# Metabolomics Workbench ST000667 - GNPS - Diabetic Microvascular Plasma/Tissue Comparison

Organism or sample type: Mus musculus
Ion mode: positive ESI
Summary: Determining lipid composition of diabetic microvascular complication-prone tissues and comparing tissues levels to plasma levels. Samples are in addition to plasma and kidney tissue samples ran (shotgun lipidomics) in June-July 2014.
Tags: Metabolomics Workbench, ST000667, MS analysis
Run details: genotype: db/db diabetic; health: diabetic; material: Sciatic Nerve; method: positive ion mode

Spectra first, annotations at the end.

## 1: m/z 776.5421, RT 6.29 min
591.534 100 C38H71O4+
776.544 67 C41H79NO10P+ precursor
339.289 10 C21H39O3+
480.307 8 C23H47NO7P+
603.532 6
635.530 6 C39H71O6+
## 2: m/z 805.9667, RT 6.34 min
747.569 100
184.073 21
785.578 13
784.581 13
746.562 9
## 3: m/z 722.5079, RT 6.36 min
722.509 100 C41H73NO7P+ precursor
359.256 32 C23H35O3+
364.259 15 C18H39NO4P+
575.499 13
581.486 9
579.520 5
184.072 4
482.261 3
361.266 2
266.283 2 C18H36N+
704.497 2 C41H71NO6P+
279.264 1

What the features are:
1 (776.5421): [M+H]+ of PS 35:1, C41H78NO10P (rule-based lipid annotation).
2 (805.9667): Not annotated.
3 (722.5079): The ion is C41H73NO7P+. Likely class: Glycerophospholipids.
